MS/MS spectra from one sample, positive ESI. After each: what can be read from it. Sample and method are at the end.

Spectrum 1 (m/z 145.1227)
  mz=57.0709; height=545; ann=C4H9+
  mz=71.0501; height=389; ann=C4H7O+
  mz=72.0817; height=451
  mz=81.0707; height=543; ann=C6H9+
  mz=85.0292; height=470
  mz=85.9462; height=635
  mz=89.0605; height=999
  mz=103.0760; height=473; ann=C5H11O2+
  mz=126.9725; height=817
  mz=140.9518; height=426
ID: Composition C8H17O2+; not identified further. It comes off at 118 s.

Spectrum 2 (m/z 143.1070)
  mz=55.0553; height=831; ann=C4H7+
  mz=69.0708; height=999; ann=C5H9+
  mz=71.0501; height=243; ann=C4H7O+
  mz=83.0864; height=867; ann=C6H11+
  mz=97.0656; height=442; ann=C6H9O+
  mz=97.1019; height=970; ann=C7H13+
  mz=107.0862; height=247; ann=C8H11+
  mz=125.0720; height=262
  mz=125.0966; height=381; ann=C8H13O+
  mz=143.1071; height=256; ann=C8H15O2+ (precursor)
ID: Likely formula C8H14O2 ([M+H]+, ion C8H15O2+). It comes off at 87 s.

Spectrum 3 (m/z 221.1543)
  mz=57.0709; height=777; ann=C4H9+
  mz=109.1018; height=541; ann=C8H13+
  mz=111.0811; height=758; ann=C7H11O+
  mz=121.0653; height=374; ann=C8H9O+
  mz=137.0966; height=763; ann=C9H13O+
  mz=153.0915; height=374; ann=C9H13O2+
  mz=161.0966; height=378; ann=C11H13O+
  mz=165.0916; height=523; ann=C10H13O2+
  mz=175.1488; height=512; ann=C13H19+
  mz=193.1595; height=999; ann=C13H21O+
ID: Composition C14H21O2+; not identified further. It comes off at 45 s.

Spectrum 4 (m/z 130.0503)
  mz=55.0553; height=96; ann=C4H7+
  mz=69.0709; height=221
  mz=70.0741; height=97
  mz=70.9428; height=97
  mz=71.0501; height=190; ann=C4H7O+
  mz=84.0452; height=999; ann=C4H6NO+
  mz=84.0816; height=320
  mz=85.0656; height=84
  mz=89.9407; height=95
  mz=130.0505; height=173; ann=C5H8NO3+ (precursor)
ID: Composition C5H8NO3+; not identified further. It comes off at 34 s.
Candidates, with the chance of each: Pyroglutamic acid, O=C1CCC(C(=O)O)N1 as [M+H]+, p=0.23; glutamic acid, NC(CCC(=O)O)C(=O)O as [M+H-H2O]+, p=0.16; 4-hydroxy-2,3-dihydro-1H-pyrrole-2-carboxylic acid, O=C(O)C1CC(O)=CN1 as [M+H]+, p=0.06; none of these, p=0.55

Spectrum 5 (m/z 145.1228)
  mz=57.0709; height=515; ann=C4H9+
  mz=72.0817; height=447
  mz=81.0707; height=544; ann=C6H9+
  mz=85.0292; height=483
  mz=85.9463; height=613
  mz=89.0605; height=999
  mz=102.9489; height=412
  mz=103.0760; height=520; ann=C5H11O2+
  mz=121.9668; height=726
  mz=126.9726; height=742
ID: Likely formula C8H16O2 ([M+H]+, ion C8H17O2+). It comes off at 70 s.
Candidates for C8H16O2 [M+H]+, with the chance of each: octanoate, CCCCCCCC(=O)O, p=0.24; 6-Methylheptanoic acid, CC(C)CCCCC(=O)O, p=0.04; none of these, p=0.72

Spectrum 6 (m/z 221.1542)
  mz=57.0709; height=757; ann=C4H9+
  mz=109.1019; height=478; ann=C8H13+
  mz=111.0811; height=779; ann=C7H11O+
  mz=121.0653; height=347; ann=C8H9O+
  mz=137.0966; height=747; ann=C9H13O+
  mz=153.0915; height=403; ann=C9H13O2+
  mz=165.0916; height=569; ann=C10H13O2+
  mz=175.1488; height=512; ann=C13H19+
  mz=193.1595; height=999; ann=C13H21O+
  mz=221.1543; height=330; ann=C14H21O2+ (precursor)
ID: Composition C14H21O2+; not identified further. It comes off at 77 s.

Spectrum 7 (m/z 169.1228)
  mz=81.0707; height=197; ann=C6H9+
  mz=93.0706; height=280; ann=C7H9+
  mz=95.0863; height=193; ann=C7H11+
  mz=107.0862; height=999; ann=C8H11+
  mz=109.1018; height=248; ann=C8H13+
  mz=114.0061; height=176
  mz=123.0113; height=255
  mz=123.1174; height=450; ann=C9H15+
  mz=133.1016; height=151; ann=C10H13+
  mz=151.1123; height=278; ann=C10H15O+
ID: Likely formula C10H16O2 ([M+H]+, ion C10H17O2+). It comes off at 15 s.

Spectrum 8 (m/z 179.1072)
  mz=55.9355; height=155
  mz=57.0709; height=313; ann=C4H9+
  mz=59.0501; height=463; ann=C3H7O+
  mz=117.9804; height=231
  mz=119.0861; height=462; ann=C9H11+
  mz=121.0654; height=193; ann=C8H9O+
  mz=123.0445; height=155; ann=C7H7O2+
  mz=160.9462; height=265
  mz=161.0966; height=434; ann=C11H13O+
  mz=179.1072; height=999; ann=C11H15O2+ (precursor)
ID: Likely formula C11H14O2 ([M+H]+, ion C11H15O2+). It comes off at 25 s.
Candidates for C11H14O2 [M+H]+, with the chance of each: 4-tert-Butylbenzoic acid, CC(C)(C)c1ccc(C(=O)O)cc1, p=0.13; none of these, p=0.87

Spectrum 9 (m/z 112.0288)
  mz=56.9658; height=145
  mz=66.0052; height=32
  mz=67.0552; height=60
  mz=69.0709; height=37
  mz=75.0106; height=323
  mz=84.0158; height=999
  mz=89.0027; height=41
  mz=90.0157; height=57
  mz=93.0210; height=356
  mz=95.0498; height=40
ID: Not annotated. It comes off at 53 s.

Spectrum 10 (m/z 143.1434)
  mz=55.0553; height=783; ann=C4H7+
  mz=69.0708; height=932; ann=C5H9+
  mz=71.0501; height=222; ann=C4H7O+
  mz=83.0864; height=818; ann=C6H11+
  mz=84.9605; height=286
  mz=97.0656; height=421
  mz=97.1019; height=999; ann=C7H13+
  mz=107.0863; height=229
  mz=125.0715; height=249
  mz=125.0967; height=408
ID: Likely formula C9H18O ([M+H]+, ion C9H19O+). It comes off at 64 s.

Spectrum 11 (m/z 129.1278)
  mz=55.0552; height=528; ann=C4H7+
  mz=59.0501; height=164; ann=C3H7O+
  mz=69.0708; height=999; ann=C5H9+
  mz=71.0500; height=208; ann=C4H7O+
  mz=83.0499; height=241
  mz=83.0863; height=743; ann=C6H11+
  mz=84.0452; height=125
  mz=101.0604; height=110
  mz=111.0446; height=129
  mz=111.0810; height=275
ID: Likely formula C8H16O ([M+H]+, ion C8H17O+). It comes off at 88 s.
Candidates for C8H16O [M+H]+, with the chance of each: 1-Octen-3-ol, C=CC(O)CCCCC, p=0.11; 3,4-dimethylhexanal, CCC(C)C(C)CC=O, p=0.03; none of these, p=0.86

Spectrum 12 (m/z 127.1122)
  mz=67.0552; height=385; ann=C5H7+
  mz=69.0345; height=184; ann=C4H5O+
  mz=69.0708; height=211; ann=C5H9+
  mz=71.0501; height=207; ann=C4H7O+
  mz=81.0343; height=187
  mz=81.0708; height=659; ann=C6H9+
  mz=85.0656; height=260; ann=C5H9O+
  mz=92.9994; height=211
  mz=109.0656; height=247
  mz=109.1018; height=999; ann=C8H13+
ID: Likely formula C8H14O ([M+H]+, ion C8H15O+). It comes off at 14 s.

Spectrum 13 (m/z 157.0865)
  mz=55.0553; height=380; ann=C4H7+
  mz=69.0708; height=999; ann=C5H9+
  mz=83.0863; height=502; ann=C6H11+
  mz=93.0706; height=382; ann=C7H9+
  mz=97.0655; height=334; ann=C6H9O+
  mz=97.1019; height=493
  mz=111.0812; height=284; ann=C7H11O+
  mz=111.9689; height=457
  mz=112.0287; height=320
  mz=139.1122; height=387
ID: Composition C8H13O3+; not identified further. It comes off at 129 s.

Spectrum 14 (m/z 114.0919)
  mz=55.0553; height=115; ann=C4H7+
  mz=69.0708; height=828; ann=C5H9+
  mz=72.9380; height=811
  mz=73.0657; height=136; ann=C4H9O+
  mz=79.0551; height=73; ann=C6H7+
  mz=86.0609; height=78; ann=C4H8NO+
  mz=90.9484; height=230
  mz=97.0291; height=68
  mz=97.0655; height=228; ann=C6H9O+
  mz=114.0919; height=999; ann=C6H12NO+ (precursor)
ID: Composition C6H12NO+; not identified further. It comes off at 145 s.

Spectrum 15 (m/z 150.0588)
  mz=56.0505; height=584; ann=C3H6N+
  mz=61.0116; height=222; ann=C2H5S+
  mz=72.9380; height=120
  mz=90.9484; height=196
  mz=102.0556; height=235; ann=C4H8NO2+
  mz=104.0534; height=999; ann=C4H10NS+
  mz=113.9409; height=195
  mz=131.9514; height=425
  mz=133.0322; height=683; ann=C5H9O2S+
  mz=150.0587; height=159; ann=C5H12NO2S+ (precursor)
ID: [M+H]+ of C5H11NO2S. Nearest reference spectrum Methionine, CSCCC(N)C(=O)O; the fit is partial, so an isomer is as likely. It comes off at 86 s.

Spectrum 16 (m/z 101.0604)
  mz=55.0552; height=789; ann=C4H7+
  mz=59.0501; height=249; ann=C3H7O+
  mz=83.0499; height=999; ann=C5H7O+
  mz=101.0603; height=287; ann=C5H9O2+ (precursor)
ID: Composition C5H9O2+; not identified further. Likely class: Lactones. May be an in-source fragment. It comes off at 18 s.

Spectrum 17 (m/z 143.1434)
  mz=55.0552; height=799; ann=C4H7+
  mz=69.0708; height=999; ann=C5H9+
  mz=71.0500; height=206; ann=C4H7O+
  mz=83.0863; height=852; ann=C6H11+
  mz=84.9604; height=269
  mz=97.0655; height=466
  mz=97.1018; height=935; ann=C7H13+
  mz=107.0861; height=220
  mz=125.0715; height=266
  mz=125.0966; height=430
ID: Likely formula C9H18O ([M+H]+, ion C9H19O+). It comes off at 120 s.

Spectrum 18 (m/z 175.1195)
  mz=60.0566; height=376
  mz=70.0660; height=373; ann=C4H8N+
  mz=111.0448; height=46
  mz=116.0712; height=437; ann=C5H10NO2+
  mz=126.9559; height=79
  mz=130.0981; height=158; ann=C5H12N3O+
  mz=146.9744; height=54
  mz=158.0929; height=197; ann=C6H12N3O2+
  mz=159.0767; height=41
  mz=175.1200; height=999; ann=C6H15N4O2+ (precursor)
ID: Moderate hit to Arginine, N(CCCC(N)C(=O)O)C(=N)N; C6H14N4O2 as [M+H]+. The formula is firmer than the structure. It comes off at 70 s.

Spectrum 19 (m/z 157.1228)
  mz=55.0553; height=446; ann=C4H7+
  mz=69.0708; height=999; ann=C5H9+
  mz=83.0864; height=568; ann=C6H11+
  mz=93.0707; height=406; ann=C7H9+
  mz=97.0655; height=321; ann=C6H9O+
  mz=97.1019; height=483; ann=C7H13+
  mz=111.9690; height=529
  mz=112.0287; height=438
  mz=121.1017; height=302; ann=C9H13+
  mz=139.1122; height=439; ann=C9H15O+
ID: Likely formula C9H16O2 ([M+H]+, ion C9H17O2+). It comes off at 126 s.
Candidates for C9H16O2 [M+H]+, with the chance of each: Hept-trans-2-en-1-yl acetate, CCCCC=CCOC(C)=O, p=0.06; hex-2-en-1-yl propanoate, CCCC=CCOC(=O)CC, p=0.05; Delta-nonalactone, CCCCC1CCCC(=O)O1, p=0.05; Allyl hexanoate, C=CCOC(=O)CCCCC, p=0.03; none of these, p=0.81

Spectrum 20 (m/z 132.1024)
  mz=69.0708; height=100; ann=C5H9+
  mz=72.9380; height=286
  mz=73.0657; height=27
  mz=74.0245; height=33
  mz=85.9462; height=40
  mz=86.0972; height=999; ann=C5H12N+
  mz=90.9485; height=92
  mz=105.0706; height=32
  mz=113.9643; height=210
  mz=132.1024; height=26; ann=C6H14NO2+ (precursor)
ID: Likely formula C6H13NO2 ([M+H]+, ion C6H14NO2+). Likely class: Carboxylic acids and derivatives. It comes off at 141 s.
Candidates for C6H13NO2 [M+H]+, with the chance of each: Leucine, CC(C)CC(N)C(=O)O, p=0.25; Isoleucine, CCC(C)C(N)C(=O)O, p=0.11; Norleucine, CCCCC(N)C(=O)O, p=0.03; none of these, p=0.61

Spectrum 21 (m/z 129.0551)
  mz=55.0552; height=569; ann=C4H7+
  mz=59.0501; height=148; ann=C3H7O+
  mz=69.0708; height=999
  mz=71.0500; height=191; ann=C4H7O+
  mz=83.0499; height=221; ann=C5H7O+
  mz=83.0863; height=790
  mz=84.0452; height=83
  mz=101.0604; height=87; ann=C5H9O2+
  mz=111.0446; height=105; ann=C6H7O2+
  mz=111.0811; height=260
ID: Composition C6H9O3+; not identified further. May be an in-source fragment. It comes off at 64 s.

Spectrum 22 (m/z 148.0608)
  mz=84.0451; height=999; ann=C4H6NO+
  mz=84.0816; height=129
  mz=89.9406; height=146
  mz=102.0556; height=378; ann=C4H8NO2+
  mz=107.9510; height=96
  mz=125.9615; height=51
  mz=130.0503; height=358; ann=C5H8NO3+
  mz=130.0866; height=56
  mz=130.9669; height=173
  mz=148.0608; height=101; ann=C5H10NO4+ (precursor)
ID: Best structure, with high confidence: glutamic acid, NC(CCC(=O)O)C(=O)O (C5H9NO4, [M+H]+). Likely class: Carboxylic acids and derivatives. It comes off at 80 s.
Candidates for C5H9NO4 [M+H]+, with the chance of each: glutamic acid, NC(CCC(=O)O)C(=O)O, p=0.91; none of these, p=0.09

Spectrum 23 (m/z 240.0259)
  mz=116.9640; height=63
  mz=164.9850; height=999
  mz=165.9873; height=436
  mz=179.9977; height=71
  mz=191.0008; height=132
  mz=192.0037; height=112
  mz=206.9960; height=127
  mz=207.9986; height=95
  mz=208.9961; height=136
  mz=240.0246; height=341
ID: Unknown. It comes off at 14 s.

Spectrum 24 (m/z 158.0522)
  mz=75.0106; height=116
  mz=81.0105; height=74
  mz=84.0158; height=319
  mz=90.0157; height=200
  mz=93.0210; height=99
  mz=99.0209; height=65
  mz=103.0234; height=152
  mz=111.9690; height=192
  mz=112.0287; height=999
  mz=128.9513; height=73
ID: No annotation. It comes off at 39 s.

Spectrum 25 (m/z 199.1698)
  mz=55.0553; height=143; ann=C4H7+
  mz=57.0709; height=120; ann=C4H9+
  mz=69.0708; height=999; ann=C5H9+
  mz=83.0864; height=219; ann=C6H11+
  mz=93.0707; height=77; ann=C7H9+
  mz=97.1019; height=140; ann=C7H13+
  mz=111.1175; height=698; ann=C8H15+
  mz=140.9611; height=78
  mz=166.9464; height=92
  mz=183.9129; height=164
ID: Composition C12H23O2+; not identified further. It comes off at 76 s.

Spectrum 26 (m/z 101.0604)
  mz=55.0552; height=774; ann=C4H7+
  mz=59.0501; height=235; ann=C3H7O+
  mz=83.0499; height=999; ann=C5H7O+
  mz=101.0604; height=273; ann=C5H9O2+ (precursor)
ID: Composition C5H9O2+; not identified further. May be an in-source fragment. It comes off at 97 s.

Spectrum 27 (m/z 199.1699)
  mz=55.0553; height=132; ann=C4H7+
  mz=55.9355; height=69
  mz=57.0709; height=130; ann=C4H9+
  mz=69.0708; height=999; ann=C5H9+
  mz=83.0863; height=198; ann=C6H11+
  mz=97.1020; height=123; ann=C7H13+
  mz=111.0813; height=69; ann=C7H11O+
  mz=111.1175; height=642; ann=C8H15+
  mz=166.9461; height=94
  mz=183.9131; height=194
ID: Composition C12H23O2+; not identified further. It comes off at 139 s.

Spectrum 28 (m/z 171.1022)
  mz=55.0553; height=317; ann=C4H7+
  mz=69.0708; height=999; ann=C5H9+
  mz=83.0863; height=556; ann=C6H11+
  mz=97.1018; height=317; ann=C7H13+
  mz=107.0861; height=460; ann=C8H11+
  mz=111.0810; height=313; ann=C7H11O+
  mz=125.0966; height=431; ann=C8H13O+
  mz=135.1173; height=296
  mz=153.0162; height=321
  mz=153.0915; height=426; ann=C9H13O2+
ID: Composition C9H15O3+; not identified further. It comes off at 113 s.

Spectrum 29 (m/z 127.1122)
  mz=57.0345; height=193; ann=C3H5O+
  mz=67.0552; height=394; ann=C5H7+
  mz=67.9358; height=238
  mz=69.0708; height=224; ann=C5H9+
  mz=71.0500; height=203; ann=C4H7O+
  mz=81.0707; height=703; ann=C6H9+
  mz=85.0656; height=318; ann=C5H9O+
  mz=90.9411; height=194
  mz=109.0654; height=246
  mz=109.1018; height=999; ann=C8H13+
ID: Likely formula C8H14O ([M+H]+, ion C8H15O+). It comes off at 78 s.

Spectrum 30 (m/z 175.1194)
  mz=60.0566; height=478
  mz=70.0660; height=493; ann=C4H8N+
  mz=72.0817; height=38; ann=C4H10N+
  mz=112.0876; height=62; ann=C5H10N3+
  mz=116.0712; height=537; ann=C5H10NO2+ (*CCCC(N)C(=O)O)
  mz=126.9560; height=59
  mz=130.0980; height=179; ann=C5H12N3O+
  mz=157.1097; height=46; ann=C6H13N4O+
  mz=158.0929; height=220; ann=C6H12N3O2+
  mz=175.1197; height=999; ann=C6H15N4O2+ (precursor)
ID: [M+H]+ of Arginine (C6H14N4O2); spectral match. N=C(N)NCCCC(N)C(=O)O A positional isomer or stereoisomer could give the same spectrum. It comes off at 149 s.

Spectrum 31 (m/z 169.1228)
  mz=81.0707; height=191; ann=C6H9+
  mz=93.0706; height=301; ann=C7H9+
  mz=95.0863; height=195; ann=C7H11+
  mz=107.0862; height=999; ann=C8H11+
  mz=109.1018; height=251; ann=C8H13+
  mz=123.1174; height=464; ann=C9H15+
  mz=132.9505; height=154
  mz=133.1018; height=197; ann=C10H13+
  mz=150.9605; height=114
  mz=151.1123; height=266; ann=C10H15O+
ID: Likely formula C10H16O2 ([M+H]+, ion C10H17O2+). It comes off at 47 s.

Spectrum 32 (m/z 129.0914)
  mz=55.0553; height=537; ann=C4H7+
  mz=59.0502; height=150; ann=C3H7O+
  mz=69.0708; height=999; ann=C5H9+
  mz=71.0500; height=185; ann=C4H7O+
  mz=83.0499; height=212; ann=C5H7O+
  mz=83.0863; height=707; ann=C6H11+
  mz=84.0452; height=114
  mz=111.0446; height=116
  mz=111.0811; height=276; ann=C7H11O+
  mz=129.0916; height=148; ann=C7H13O2+ (precursor)
ID: Likely formula C7H12O2 ([M+H]+, ion C7H13O2+). It comes off at 76 s.

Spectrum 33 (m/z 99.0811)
  mz=56.9658; height=161
  mz=57.0345; height=121; ann=C3H5O+
  mz=71.0501; height=720; ann=C4H7O+
  mz=77.9996; height=174
  mz=79.0551; height=305
  mz=81.0707; height=999; ann=C6H9+
  mz=87.0048; height=738
  mz=88.0050; height=156
  mz=97.0085; height=165
  mz=99.0812; height=313; ann=C6H11O+ (precursor)
ID: Composition C6H11O+; not identified further. It comes off at 171 s.

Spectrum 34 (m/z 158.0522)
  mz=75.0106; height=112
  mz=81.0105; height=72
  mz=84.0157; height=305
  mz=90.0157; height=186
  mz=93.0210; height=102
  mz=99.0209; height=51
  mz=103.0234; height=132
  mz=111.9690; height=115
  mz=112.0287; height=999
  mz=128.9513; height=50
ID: No annotation. It comes off at 23 s.

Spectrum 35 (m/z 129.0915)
  mz=55.0553; height=526; ann=C4H7+
  mz=59.0502; height=136; ann=C3H7O+
  mz=69.0708; height=999; ann=C5H9+
  mz=71.0501; height=168; ann=C4H7O+
  mz=83.0500; height=220; ann=C5H7O+
  mz=83.0864; height=728; ann=C6H11+
  mz=84.0452; height=186
  mz=111.0446; height=108
  mz=111.0811; height=251; ann=C7H11O+
  mz=129.0916; height=136; ann=C7H13O2+ (precursor)
ID: Likely formula C7H12O2 ([M+H]+, ion C7H13O2+). It comes off at 45 s.

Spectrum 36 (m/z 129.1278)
  mz=55.0553; height=502; ann=C4H7+
  mz=59.0501; height=152; ann=C3H7O+
  mz=69.0708; height=999; ann=C5H9+
  mz=71.0500; height=194; ann=C4H7O+
  mz=73.0656; height=89; ann=C4H9O+
  mz=83.0499; height=235
  mz=83.0863; height=693; ann=C6H11+
  mz=84.0452; height=408
  mz=111.0447; height=137
  mz=111.0810; height=260
ID: Likely formula C8H16O ([M+H]+, ion C8H17O+). It comes off at 24 s.
Candidates for C8H16O [M+H]+, with the chance of each: 1-Octen-3-ol, C=CC(O)CCCCC, p=0.11; 3,4-dimethylhexanal, CCC(C)C(C)CC=O, p=0.03; none of these, p=0.86

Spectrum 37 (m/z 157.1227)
  mz=55.0553; height=405; ann=C4H7+
  mz=69.0708; height=999; ann=C5H9+
  mz=83.0864; height=553; ann=C6H11+
  mz=93.0706; height=420; ann=C7H9+
  mz=97.0655; height=370; ann=C6H9O+
  mz=97.1019; height=523; ann=C7H13+
  mz=111.0813; height=309; ann=C7H11O+
  mz=111.9690; height=724
  mz=112.0287; height=502
  mz=139.1122; height=422; ann=C9H15O+
ID: Likely formula C9H16O2 ([M+H]+, ion C9H17O2+). It comes off at 78 s.
Candidates for C9H16O2 [M+H]+, with the chance of each: Hept-trans-2-en-1-yl acetate, CCCCC=CCOC(C)=O, p=0.06; hex-2-en-1-yl propanoate, CCCC=CCOC(=O)CC, p=0.05; Delta-nonalactone, CCCCC1CCCC(=O)O1, p=0.05; Allyl hexanoate, C=CCOC(=O)CCCCC, p=0.03; none of these, p=0.81

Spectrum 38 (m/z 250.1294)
  mz=72.0817; height=137; ann=C4H10N+
  mz=131.0581; height=56
  mz=150.0918; height=71; ann=C9H12NO+
  mz=161.0967; height=52
  mz=168.1025; height=179; ann=C9H14NO2+
  mz=186.1132; height=999; ann=C9H16NO3+
  mz=196.0975; height=57; ann=C10H14NO3+
  mz=204.1237; height=263; ann=C9H18NO4+
  mz=214.1082; height=741; ann=C10H16NO4+
  mz=232.1186; height=661; ann=C10H18NO5+
ID: Likely formula C10H19NO6 ([M+H]+, ion C10H20NO6+). It comes off at 83 s.
Candidates for C10H19NO6 [M+H]+, with the chance of each: CC(C)C(NCC1(O)OCC(O)C1O)C(=O)O (in silico), p=0.14; CC(C)C(NCC(=O)C(O)C(O)CO)C(=O)O, p=0.13; O=C(O)CCCCNCC1(O)OCC(O)C1O, p=0.04; none of these, p=0.69

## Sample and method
Source: Mus musculus
Instrument: Q-Exactive
Study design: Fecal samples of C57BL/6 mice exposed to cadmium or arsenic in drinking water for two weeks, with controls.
Run details: method: nanoLC Q-Exactive positive DDA; strain: C57BL/6; medium: drinking water; time: 2 weeks exposure; material: feces
Title: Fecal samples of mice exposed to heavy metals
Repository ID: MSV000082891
